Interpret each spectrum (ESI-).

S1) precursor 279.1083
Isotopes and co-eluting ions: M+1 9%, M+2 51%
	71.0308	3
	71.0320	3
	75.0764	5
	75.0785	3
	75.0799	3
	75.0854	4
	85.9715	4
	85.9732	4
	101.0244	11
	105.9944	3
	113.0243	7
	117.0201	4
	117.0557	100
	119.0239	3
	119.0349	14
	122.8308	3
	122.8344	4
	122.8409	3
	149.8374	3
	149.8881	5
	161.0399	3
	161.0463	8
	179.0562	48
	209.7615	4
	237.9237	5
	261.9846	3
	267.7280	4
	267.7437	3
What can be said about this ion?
Likely formula C11H20O8 ([M-H]-, ion C11H19O8-). (p = 0.93). Observed at 1800 s. CE 35.
Peak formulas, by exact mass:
179.0562 C6H11O6- (C5H8O2 lost)
161.0463 C6H9O5- (C5H10O3 lost)
119.0349 C4H7O4- (C7H12O4 lost)
117.0557 C5H9O3- (C6H10O5 lost)
113.0243 C5H5O3- (C6H14O5 lost)
101.0244 C4H5O3- (C7H14O5 lost)

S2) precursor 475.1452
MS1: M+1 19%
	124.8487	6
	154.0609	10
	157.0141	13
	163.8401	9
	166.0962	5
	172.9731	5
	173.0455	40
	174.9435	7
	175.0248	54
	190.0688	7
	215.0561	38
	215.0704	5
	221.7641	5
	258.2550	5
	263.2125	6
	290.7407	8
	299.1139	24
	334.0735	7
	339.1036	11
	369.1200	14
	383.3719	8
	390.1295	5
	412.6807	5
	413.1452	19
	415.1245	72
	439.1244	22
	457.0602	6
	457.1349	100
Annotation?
Composition C20H27O13-; not identified further. (p = 0.94). Observed at 1814 s. CE 35.
Peak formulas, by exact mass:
457.1349 C20H25O12- (H2O lost)
439.1244 C20H23O11- (2 H2O lost)
415.1245 C18H23O11- (C2H4O2 lost)
413.1452 C19H25O10- (CH2O3 lost)
369.1200 C17H21O9- (C3H6O4 lost)
299.1139 C14H19O7- (C6H8O6 lost)
215.0561 C9H11O6-
175.0248 C6H7O6-
173.0455 C7H9O5-
157.0141 C6H5O5-

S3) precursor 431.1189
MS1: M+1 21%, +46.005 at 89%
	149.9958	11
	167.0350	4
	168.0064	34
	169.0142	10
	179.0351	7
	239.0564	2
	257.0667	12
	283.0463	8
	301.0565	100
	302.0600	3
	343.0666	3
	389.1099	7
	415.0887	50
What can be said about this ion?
Likely formula C18H24O12 ([M-H]-, ion C18H23O12-). (p = 0.74). Observed at 1818 s. CE 35.
Peak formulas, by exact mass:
415.0887 C17H19O12- (CH4 lost)
389.1099 C16H21O11- (C2H2O lost)
301.0565 C12H13O9- (C6H10O3 lost)
283.0463 C12H11O8- (C6H12O4 lost)
257.0667 C11H13O7- (C7H10O5 lost)
179.0351 C9H7O4-
169.0142 C7H5O5-
168.0064 C7H4O5-•
167.0350 C8H7O4-

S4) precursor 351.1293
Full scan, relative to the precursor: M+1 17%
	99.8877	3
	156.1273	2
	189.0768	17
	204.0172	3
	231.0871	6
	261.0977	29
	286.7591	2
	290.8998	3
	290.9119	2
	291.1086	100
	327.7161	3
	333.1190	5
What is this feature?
Composition C14H23O10-; not identified further. (p = 0.98). Observed at 1829 s. CE 35.
Peak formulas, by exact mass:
333.1190 C14H21O9- (H2O lost)
291.1086 C12H19O8- (C2H4O2 lost)
261.0977 C11H17O7- (C3H6O3 lost)
231.0871 C10H15O6- (C4H8O4 lost)
189.0768 C8H13O5- (C6H10O5 lost)

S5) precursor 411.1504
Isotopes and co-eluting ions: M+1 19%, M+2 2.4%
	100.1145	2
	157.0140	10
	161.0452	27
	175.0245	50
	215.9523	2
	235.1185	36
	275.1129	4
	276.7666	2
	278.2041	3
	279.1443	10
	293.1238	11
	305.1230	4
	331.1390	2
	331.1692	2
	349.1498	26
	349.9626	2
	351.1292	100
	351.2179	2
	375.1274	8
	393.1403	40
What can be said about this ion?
Composition C16H27O12-; not identified further. (p = 0.99). Observed at 1836 s. CE 35.
Peak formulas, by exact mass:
393.1403 C16H25O11- (H2O lost)
351.1292 C14H23O10- (C2H4O2 lost)
349.1498 C15H25O9- (CH2O3 lost)
305.1230 C13H21O8- (C3H6O4 lost)
293.1238 C12H21O8- (C4H6O4 lost)
279.1443 C12H23O7- (C4H4O5 lost)
235.1185 C10H19O6- (C6H8O6 lost)
175.0245 C6H7O6-
161.0452 C6H9O5-
157.0140 C6H5O5-

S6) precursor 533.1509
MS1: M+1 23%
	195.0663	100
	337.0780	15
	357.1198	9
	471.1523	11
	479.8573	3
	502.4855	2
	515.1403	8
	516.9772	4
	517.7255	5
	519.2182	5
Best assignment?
Composition C22H29O15-; not identified further. (p = 0.96). Observed at 1871 s. CE 35.
Peak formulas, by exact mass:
515.1403 C22H27O14- (H2O lost)
471.1523 C21H27O12- (CH2O3 lost)
357.1198 C16H21O9- (C6H8O6 lost)
337.0780 C12H17O11- (C10H12O4 lost)
195.0663 C10H11O4-

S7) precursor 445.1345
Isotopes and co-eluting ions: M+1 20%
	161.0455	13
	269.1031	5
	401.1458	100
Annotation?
Composition C19H25O12-; not identified further. (p = 0.91). Observed at 1885 s. CE 35.
Peak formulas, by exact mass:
401.1458 C18H25O10- (CO2 lost)
269.1031 C13H17O6- (C6H8O6 lost)
161.0455 C6H9O5-

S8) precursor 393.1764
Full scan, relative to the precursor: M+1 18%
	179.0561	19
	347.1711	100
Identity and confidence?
Composition C17H29O10-; not identified further. (p = 1.00). Observed at 1911 s. CE 35.
Peak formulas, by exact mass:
347.1711 C16H27O8- (CH2O2 lost)
179.0561 C6H11O6-

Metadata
Listed for the study as a whole: Petroselinum crispum, blank sample
Acquired on: LTQ-FT (Thermo Fisher Scientific)
Run details: treatment: cultivation shelf grown; organism: Petroselinum crispum; cultivar: Paramount
Project: LC-MS analysis of parsley
